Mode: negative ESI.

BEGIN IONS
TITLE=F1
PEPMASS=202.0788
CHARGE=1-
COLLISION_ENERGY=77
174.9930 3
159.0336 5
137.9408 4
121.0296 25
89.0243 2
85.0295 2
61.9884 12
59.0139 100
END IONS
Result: Not annotated. Retention 3.2 min.

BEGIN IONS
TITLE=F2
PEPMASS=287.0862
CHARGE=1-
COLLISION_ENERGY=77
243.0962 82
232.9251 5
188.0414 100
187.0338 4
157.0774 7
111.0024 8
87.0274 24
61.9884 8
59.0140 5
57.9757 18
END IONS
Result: C15H15N2O2S-; most likely C15H16N2O2S as [M-H]-. No structure assigned. Retention 3.2 min.
Peak formulas, by exact mass: 57.9757 = CNS-; 59.0140 = C2H3O2-; 87.0274 = C4H7S-; 111.0024 = C4H3N2S- (loss of C11H12O2); 157.0774 = C10H9N2- (loss of C5H6O2S); 188.0414 = C10H8N2S-•; 243.0962 = C14H15N2S- (loss of CO2)

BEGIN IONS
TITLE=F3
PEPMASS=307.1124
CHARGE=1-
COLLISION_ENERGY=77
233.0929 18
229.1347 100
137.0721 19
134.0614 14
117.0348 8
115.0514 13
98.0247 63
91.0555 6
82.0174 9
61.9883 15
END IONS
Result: Composition C15H19N2O3S-; not identified further. Retention 3.2 min.
Peak formulas, by exact mass: 91.0555 = C7H7-; 98.0247 = C4H4NO2-; 115.0514 = C4H7N2O2- (loss of C11H12OS); 117.0348 = C8H5O- (loss of C7H14N2O2S); 134.0614 = C8H8NO- (loss of C7H11NO2S); 137.0721 = C7H9N2O- (loss of C8H10O2S); 229.1347 = C14H17N2O- (loss of CH2O2S); 233.0929 = C12H13N2O3- (loss of C3H6S)

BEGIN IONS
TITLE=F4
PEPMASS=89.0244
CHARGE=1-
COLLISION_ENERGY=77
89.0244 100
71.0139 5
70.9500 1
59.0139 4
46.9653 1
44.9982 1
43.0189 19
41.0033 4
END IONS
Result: Composition C3H5O3-; not identified further. May be an in-source fragment. Retention 3.2 min.
Peak formulas, by exact mass: 41.0033 = C2HO- (loss of CH4O2); 43.0189 = C2H3O- (loss of CH2O2); 44.9982 = CHO2- (loss of C2H4O); 59.0139 = C2H3O2- (loss of CH2O); 71.0139 = C3H3O2- (loss of H2O); 89.0244 = precursor

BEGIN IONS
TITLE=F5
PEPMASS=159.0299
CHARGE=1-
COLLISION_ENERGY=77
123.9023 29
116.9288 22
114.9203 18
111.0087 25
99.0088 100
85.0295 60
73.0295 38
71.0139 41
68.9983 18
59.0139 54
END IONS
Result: Composition C6H7O5-; not identified further. Retention 3.2 min.
Peak formulas, by exact mass: 59.0139 = C2H3O2- (loss of C4H4O3); 68.9983 = C3HO2- (loss of C3H6O3); 71.0139 = C3H3O2- (loss of C3H4O3); 73.0295 = C3H5O2- (loss of C3H2O3); 85.0295 = C4H5O2- (loss of C2H2O3); 99.0088 = C4H3O3- (loss of C2H4O2); 111.0087 = C5H3O3- (loss of CH4O2)

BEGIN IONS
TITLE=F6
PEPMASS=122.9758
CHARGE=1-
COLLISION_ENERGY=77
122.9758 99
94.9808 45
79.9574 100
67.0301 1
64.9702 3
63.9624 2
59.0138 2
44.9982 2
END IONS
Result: C2H3O4S-; most likely C2H4O4S as [M-H]-. No structure assigned. Retention 3.2 min.
Peak formulas, by exact mass: 94.9808 = CH3O3S- (loss of CO); 122.9758 = precursor
Chance of each structure for C2H4O4S [M-H]-: Sulfoacetaldehyde, O=CCS(=O)(=O)O: 0.48; oxirane-2-sulfonic acid, O=S(=O)(O)C1CO1: 0.04; not listed: 0.48

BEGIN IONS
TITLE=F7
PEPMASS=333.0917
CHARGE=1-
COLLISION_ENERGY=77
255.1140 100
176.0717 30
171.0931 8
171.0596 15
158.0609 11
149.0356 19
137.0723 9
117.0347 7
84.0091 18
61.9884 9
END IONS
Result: Composition C16H17N2O4S-; not identified further. Retention 3.2 min.
Peak formulas, by exact mass: 84.0091 = C3H2NO2-; 117.0347 = C8H5O-; 137.0723 = C7H9N2O- (loss of C9H8O3S); 149.0356 = C7H5N2O2- (loss of C9H12O2S); 158.0609 = C10H8NO- (loss of C6H9NO3S); 171.0596 = C7H11N2OS- (loss of C9H6O3); 171.0931 = C11H11N2- (loss of C5H6O4S); 176.0717 = C10H10NO2- (loss of C6H7NO2S); 255.1140 = C15H15N2O2- (loss of CH2O2S)

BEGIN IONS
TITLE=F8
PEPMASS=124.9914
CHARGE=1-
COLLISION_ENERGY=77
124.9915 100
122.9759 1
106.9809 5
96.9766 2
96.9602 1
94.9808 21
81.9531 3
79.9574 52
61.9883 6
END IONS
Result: Composition C2H5O4S-; not identified further. Retention 3.3 min.
Peak formulas, by exact mass: 94.9808 = CH3O3S- (loss of CH2O); 106.9809 = C2H3O3S- (loss of H2O); 124.9915 = precursor

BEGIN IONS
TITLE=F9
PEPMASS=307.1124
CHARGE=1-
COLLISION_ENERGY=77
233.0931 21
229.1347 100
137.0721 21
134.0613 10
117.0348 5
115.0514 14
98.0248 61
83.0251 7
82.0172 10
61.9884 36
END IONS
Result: Composition C15H19N2O3S-; not identified further. Likely class: Carboxylic acids and derivatives. Retention 3.3 min.
Peak formulas, by exact mass: 82.0172 = C3H2N2O-•; 83.0251 = C3H3N2O-; 98.0248 = C4H4NO2-; 115.0514 = C4H7N2O2- (loss of C11H12OS); 117.0348 = C8H5O- (loss of C7H14N2O2S); 134.0613 = C8H8NO- (loss of C7H11NO2S); 137.0721 = C7H9N2O- (loss of C8H10O2S); 229.1347 = C14H17N2O- (loss of CH2O2S); 233.0931 = C12H13N2O3- (loss of C3H6S)

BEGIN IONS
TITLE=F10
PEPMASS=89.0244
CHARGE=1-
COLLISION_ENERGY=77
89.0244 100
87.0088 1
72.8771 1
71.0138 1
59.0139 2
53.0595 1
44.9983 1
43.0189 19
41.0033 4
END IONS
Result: Composition C3H5O3-; not identified further. May be an in-source fragment. Retention 3.3 min.
Peak formulas, by exact mass: 41.0033 = C2HO- (loss of CH4O2); 43.0189 = C2H3O- (loss of CH2O2); 44.9983 = CHO2- (loss of C2H4O); 59.0139 = C2H3O2- (loss of CH2O); 71.0138 = C3H3O2- (loss of H2O); 89.0244 = precursor

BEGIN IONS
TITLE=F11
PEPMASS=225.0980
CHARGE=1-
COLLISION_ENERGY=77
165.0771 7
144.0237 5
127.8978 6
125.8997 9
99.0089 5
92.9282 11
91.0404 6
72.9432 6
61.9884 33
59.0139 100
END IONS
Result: Composition C8H17O7-; not identified further. Retention 3.3 min.
Peak formulas, by exact mass: 59.0139 = C2H3O2- (loss of C6H14O5); 91.0404 = C3H7O3- (loss of C5H10O4); 99.0089 = C4H3O3- (loss of C4H14O4); 165.0771 = C6H13O5- (loss of C2H4O2)

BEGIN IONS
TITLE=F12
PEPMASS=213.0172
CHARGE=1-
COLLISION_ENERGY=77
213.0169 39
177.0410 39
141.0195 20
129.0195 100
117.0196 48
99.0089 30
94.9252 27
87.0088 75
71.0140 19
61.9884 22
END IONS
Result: Composition C6H10ClO6-; not identified further. Retention 3.3 min.
Peak formulas, by exact mass: 71.0140 = C3H3O2- (loss of C3H7ClO4); 87.0088 = C3H3O3- (loss of C3H7ClO3); 99.0089 = C4H3O3- (loss of C2H7ClO3); 117.0196 = C4H5O4- (loss of C2H5ClO2); 129.0195 = C5H5O4- (loss of CH5ClO2); 141.0195 = C6H5O4- (loss of H5ClO2); 177.0410 = C6H9O6- (loss of HCl); 213.0169 = precursor

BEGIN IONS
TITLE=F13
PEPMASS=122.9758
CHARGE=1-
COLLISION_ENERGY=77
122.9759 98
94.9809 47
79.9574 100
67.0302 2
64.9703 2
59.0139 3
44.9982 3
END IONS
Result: C2H3O4S-; most likely C2H4O4S as [M-H]-. No structure assigned. Likely class: Organic sulfonic acids and derivatives. Retention 3.3 min.
Peak formulas, by exact mass: 94.9809 = CH3O3S- (loss of CO); 122.9759 = precursor
Chance of each structure for C2H4O4S [M-H]-: Sulfoacetaldehyde, O=CCS(=O)(=O)O: 0.48; oxirane-2-sulfonic acid, O=S(=O)(O)C1CO1: 0.04; not listed: 0.48

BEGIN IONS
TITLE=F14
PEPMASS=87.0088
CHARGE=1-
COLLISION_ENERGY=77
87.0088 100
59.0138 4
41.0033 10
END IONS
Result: Composition C3H3O3-; not identified further. Retention 3.3 min.
Peak formulas, by exact mass: 41.0033 = C2HO- (loss of CH2O2); 59.0138 = C2H3O2- (loss of CO); 87.0088 = precursor

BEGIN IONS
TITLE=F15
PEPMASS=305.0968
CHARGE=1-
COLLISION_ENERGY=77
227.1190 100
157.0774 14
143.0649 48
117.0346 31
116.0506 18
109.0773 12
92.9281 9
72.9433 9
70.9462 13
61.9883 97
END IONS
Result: Composition C15H17N2O3S-; not identified further. Retention 3.3 min.
Peak formulas, by exact mass: 109.0773 = C6H9N2- (loss of C9H8O3S); 116.0506 = C8H6N- (loss of C7H11NO3S); 117.0346 = C8H5O- (loss of C7H12N2O2S); 143.0649 = C6H11N2S- (loss of C9H6O3); 157.0774 = C10H9N2- (loss of C5H8O3S); 227.1190 = C14H15N2O- (loss of CH2O2S)

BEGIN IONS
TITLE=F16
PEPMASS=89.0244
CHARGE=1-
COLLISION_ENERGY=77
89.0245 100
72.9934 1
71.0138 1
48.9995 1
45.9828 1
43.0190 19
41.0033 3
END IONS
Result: Composition C3H5O3-; not identified further. May be an in-source fragment. Retention 3.4 min.
Peak formulas, by exact mass: 41.0033 = C2HO- (loss of CH4O2); 43.0190 = C2H3O- (loss of CH2O2); 71.0138 = C3H3O2- (loss of H2O); 72.9934 = C2HO3- (loss of CH4); 89.0245 = precursor

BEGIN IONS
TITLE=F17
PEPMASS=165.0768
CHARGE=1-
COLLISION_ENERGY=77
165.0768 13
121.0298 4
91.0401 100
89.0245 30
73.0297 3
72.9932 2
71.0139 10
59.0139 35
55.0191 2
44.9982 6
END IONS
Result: Composition C6H13O5-; not identified further. Retention 3.4 min.
Peak formulas, by exact mass: 44.9982 = CHO2- (loss of C5H12O3); 59.0139 = C2H3O2- (loss of C4H10O3); 71.0139 = C3H3O2- (loss of C3H10O3); 89.0245 = C3H5O3- (loss of C3H8O2); 91.0401 = C3H7O3- (loss of C3H6O2); 165.0768 = precursor

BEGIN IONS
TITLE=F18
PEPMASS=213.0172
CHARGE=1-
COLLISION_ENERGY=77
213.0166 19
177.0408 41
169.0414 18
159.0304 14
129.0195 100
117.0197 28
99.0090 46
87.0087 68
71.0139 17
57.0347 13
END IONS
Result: Composition C6H10ClO6-; not identified further. Retention 3.4 min.
Peak formulas, by exact mass: 57.0347 = C3H5O- (loss of C3H5ClO5); 71.0139 = C3H3O2- (loss of C3H7ClO4); 87.0087 = C3H3O3- (loss of C3H7ClO3); 99.0090 = C4H3O3- (loss of C2H7ClO3); 117.0197 = C4H5O4- (loss of C2H5ClO2); 129.0195 = C5H5O4- (loss of CH5ClO2); 159.0304 = C6H7O5- (loss of H3ClO); 177.0408 = C6H9O6- (loss of HCl); 213.0166 = precursor
Chance of each structure: 2-hydroxy-2-[(1R,2R)-1,2,3-trihydroxypropyl]propanedial, O=CC(O)(C=O)C(O)C(O)CO as [M+Cl]-: 0.13; Glucosone, O=CC(=O)C(O)C(O)C(O)CO as [M+Cl]-: 0.06; 2,3,4-trihydroxy-5-(hydroxymethyl)oxolane-2-carbaldehyde, O=CC1(O)OC(CO)C(O)C1O as [M+Cl]-: 0.04; 4-chloro-2,3,4,5,6-pentahydroxyhexanal, O=CC(O)C(O)C(O)(Cl)C(O)CO as [M-H]-: 0.04; not listed: 0.73

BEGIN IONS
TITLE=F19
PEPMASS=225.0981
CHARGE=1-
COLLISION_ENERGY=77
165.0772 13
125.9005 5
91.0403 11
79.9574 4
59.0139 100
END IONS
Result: Composition C8H17O7-; not identified further. Retention 3.4 min.
Peak formulas, by exact mass: 59.0139 = C2H3O2- (loss of C6H14O5); 91.0403 = C3H7O3- (loss of C5H10O4); 165.0772 = C6H13O5- (loss of C2H4O2)

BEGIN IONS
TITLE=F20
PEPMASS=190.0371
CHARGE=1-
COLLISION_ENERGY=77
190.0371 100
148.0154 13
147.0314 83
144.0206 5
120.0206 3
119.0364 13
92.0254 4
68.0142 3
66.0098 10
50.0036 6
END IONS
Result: C7H4N5O2-; most likely C7H5N5O2 as [M-H]-. No structure assigned. Retention 3.4 min.
Peak formulas, by exact mass: 50.0036 = C3N- (loss of C4H4N4O2); 92.0254 = C4H2N3- (loss of C3H2N2O2); 119.0364 = C5H3N4- (loss of C2HNO2); 190.0371 = precursor
Chance of each structure for C7H5N5O2 [M-H]-: 2-amino-4-oxo-1H-pteridine-6-carbaldehyde, Nc1nc(=O)c2nc(C=O)cnc2[nH]1: 0.35; 7-amino-8H-pyrazino[2,3-e][1,3]diazepine-5,9-dione, Nc1nc(=O)c2nccnc2c(=O)[nH]1: 0.09; ADG, NC(=O)C1=C2C(=O)N=C(N)N=C2N=C1: 0.04; 2-amino-7-methylpteridine-4,6-dione, CC1=NC2=NC(N)=NC(=O)C2=NC1=O: 0.04; not listed: 0.48

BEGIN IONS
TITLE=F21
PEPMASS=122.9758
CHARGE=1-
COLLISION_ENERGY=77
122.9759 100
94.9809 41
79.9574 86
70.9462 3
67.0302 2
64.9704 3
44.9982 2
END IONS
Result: C2H3O4S-; most likely C2H4O4S as [M-H]-. No structure assigned. Retention 3.4 min.
Peak formulas, by exact mass: 94.9809 = CH3O3S- (loss of CO); 122.9759 = precursor
Chance of each structure for C2H4O4S [M-H]-: Sulfoacetaldehyde, O=CCS(=O)(=O)O: 0.48; oxirane-2-sulfonic acid, O=S(=O)(O)C1CO1: 0.04; not listed: 0.48

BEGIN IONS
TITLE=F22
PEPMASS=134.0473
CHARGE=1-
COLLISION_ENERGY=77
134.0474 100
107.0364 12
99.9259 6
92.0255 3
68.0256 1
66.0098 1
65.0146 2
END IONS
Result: [M-H]- of Adenine (C5H5N5); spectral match. Nc1ncnc2nc[nH]c12. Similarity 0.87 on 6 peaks. Retention 3.4 min.
Peak formulas, by exact mass: 65.0146 = C3HN2- (loss of C2H3N3); 92.0255 = C4H2N3- (loss of CH2N2); 107.0364 = C4H3N4- (loss of HCN); 134.0474 = precursor

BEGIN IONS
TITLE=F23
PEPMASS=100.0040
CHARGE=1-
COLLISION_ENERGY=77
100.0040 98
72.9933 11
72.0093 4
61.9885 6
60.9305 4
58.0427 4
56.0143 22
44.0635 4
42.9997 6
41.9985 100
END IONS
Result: Composition C3H2NO3-; not identified further. Retention 3.4 min.
Peak formulas, by exact mass: 41.9985 = CNO- (loss of C2H2O2); 56.0143 = C2H2NO- (loss of CO2); 72.9933 = C2HO3- (loss of HCN); 100.0040 = precursor

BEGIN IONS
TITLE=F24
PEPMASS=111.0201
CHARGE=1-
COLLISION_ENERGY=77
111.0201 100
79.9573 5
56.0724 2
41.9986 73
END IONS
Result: Composition C4H3N2O2-; not identified further. Retention 3.4 min.
Peak formulas, by exact mass: 41.9986 = CNO- (loss of C3H3NO); 111.0201 = precursor
Chance of each structure for C4H4N2O2 [M-H]-: Uracil, O=c1cc[nH]c(=O)[nH]1: 0.16; not listed: 0.84

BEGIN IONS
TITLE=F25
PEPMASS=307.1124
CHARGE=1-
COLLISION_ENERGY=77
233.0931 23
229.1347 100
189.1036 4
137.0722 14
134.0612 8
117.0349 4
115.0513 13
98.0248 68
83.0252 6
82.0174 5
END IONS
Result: Composition C15H19N2O3S-; not identified further. Likely class: Carboxylic acids and derivatives. Retention 3.4 min.
Peak formulas, by exact mass: 83.0252 = C3H3N2O-; 98.0248 = C4H4NO2-; 115.0513 = C4H7N2O2- (loss of C11H12OS); 117.0349 = C8H5O- (loss of C7H14N2O2S); 134.0612 = C8H8NO- (loss of C7H11NO2S); 137.0722 = C7H9N2O- (loss of C8H10O2S); 189.1036 = C11H13N2O- (loss of C4H6O2S); 229.1347 = C14H17N2O- (loss of CH2O2S); 233.0931 = C12H13N2O3- (loss of C3H6S)

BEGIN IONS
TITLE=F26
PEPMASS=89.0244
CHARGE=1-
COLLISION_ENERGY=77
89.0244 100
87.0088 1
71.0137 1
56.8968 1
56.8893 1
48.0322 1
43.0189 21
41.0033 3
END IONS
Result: Composition C3H5O3-; not identified further. May be an in-source fragment. Retention 3.4 min.
Peak formulas, by exact mass: 41.0033 = C2HO- (loss of CH4O2); 43.0189 = C2H3O- (loss of CH2O2); 71.0137 = C3H3O2- (loss of H2O); 89.0244 = precursor

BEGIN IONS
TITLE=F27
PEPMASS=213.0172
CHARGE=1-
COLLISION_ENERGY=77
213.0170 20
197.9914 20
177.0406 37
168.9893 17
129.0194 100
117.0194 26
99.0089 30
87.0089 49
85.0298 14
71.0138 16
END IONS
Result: Composition C6H10ClO6-; not identified further. Retention 3.5 min.
Peak formulas, by exact mass: 71.0138 = C3H3O2- (loss of C3H7ClO4); 85.0298 = C4H5O2- (loss of C2H5ClO4); 87.0089 = C3H3O3- (loss of C3H7ClO3); 99.0089 = C4H3O3- (loss of C2H7ClO3); 117.0194 = C4H5O4- (loss of C2H5ClO2); 129.0194 = C5H5O4- (loss of CH5ClO2); 177.0406 = C6H9O6- (loss of HCl); 213.0170 = precursor
Chance of each structure: 2-hydroxy-2-[(1R,2R)-1,2,3-trihydroxypropyl]propanedial, O=CC(O)(C=O)C(O)C(O)CO as [M+Cl]-: 0.13; Glucosone, O=CC(=O)C(O)C(O)C(O)CO as [M+Cl]-: 0.06; 2,3,4-trihydroxy-5-(hydroxymethyl)oxolane-2-carbaldehyde, O=CC1(O)OC(CO)C(O)C1O as [M+Cl]-: 0.04; 4-chloro-2,3,4,5,6-pentahydroxyhexanal, O=CC(O)C(O)C(O)(Cl)C(O)CO as [M-H]-: 0.04; not listed: 0.73

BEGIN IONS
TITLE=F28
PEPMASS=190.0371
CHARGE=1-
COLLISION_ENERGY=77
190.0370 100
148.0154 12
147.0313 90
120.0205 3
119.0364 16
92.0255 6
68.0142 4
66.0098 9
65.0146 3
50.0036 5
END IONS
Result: C7H4N5O2-; most likely C7H5N5O2 as [M-H]-. No structure assigned. Likely class: Pteridines and derivatives. Retention 3.5 min.
Peak formulas, by exact mass: 50.0036 = C3N- (loss of C4H4N4O2); 68.0142 = C3H2NO- (loss of C4H2N4O); 92.0255 = C4H2N3- (loss of C3H2N2O2); 119.0364 = C5H3N4- (loss of C2HNO2); 190.0370 = precursor
Chance of each structure for C7H5N5O2 [M-H]-: 2-amino-4-oxo-1H-pteridine-6-carbaldehyde, Nc1nc(=O)c2nc(C=O)cnc2[nH]1: 0.35; 7-amino-8H-pyrazino[2,3-e][1,3]diazepine-5,9-dione, Nc1nc(=O)c2nccnc2c(=O)[nH]1: 0.09; ADG, NC(=O)C1=C2C(=O)N=C(N)N=C2N=C1: 0.04; 2-amino-7-methylpteridine-4,6-dione, CC1=NC2=NC(N)=NC(=O)C2=NC1=O: 0.04; not listed: 0.48

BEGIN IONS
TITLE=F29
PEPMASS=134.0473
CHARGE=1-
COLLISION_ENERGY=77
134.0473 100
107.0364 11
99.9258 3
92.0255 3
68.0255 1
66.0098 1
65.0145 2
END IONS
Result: Neutral formula C5H5N5 ([M-H]-); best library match Adenine, SMILES Nc1ncnc2nc[nH]c12. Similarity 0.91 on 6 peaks. Retention 3.5 min.
Peak formulas, by exact mass: 65.0145 = C3HN2- (loss of C2H3N3); 92.0255 = C4H2N3- (loss of CH2N2); 107.0364 = C4H3N4- (loss of HCN); 134.0473 = precursor

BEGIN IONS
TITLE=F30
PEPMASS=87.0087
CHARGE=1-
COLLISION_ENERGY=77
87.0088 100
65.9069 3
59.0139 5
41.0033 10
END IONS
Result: Composition C3H3O3-; not identified further. Retention 3.5 min.
Peak formulas, by exact mass: 41.0033 = C2HO- (loss of CH2O2); 59.0139 = C2H3O2- (loss of CO); 87.0088 = precursor

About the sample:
Sample origin: Mus musculus
Instrument: Thermo orbitrap exploris 240
Preparation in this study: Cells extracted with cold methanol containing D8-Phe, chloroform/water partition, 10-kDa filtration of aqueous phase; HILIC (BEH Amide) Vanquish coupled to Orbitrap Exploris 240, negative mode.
Run details: genotype: control (empty vector); treatment: 13C-labelled BCAA (Leu, Ile, Val) tracer; time: 2 h; material: differentiated brown adipocytes; chromatography: HILIC; ACQUITY UPLC BEH Amide (100 × 2.1mm, 1.7um)
Data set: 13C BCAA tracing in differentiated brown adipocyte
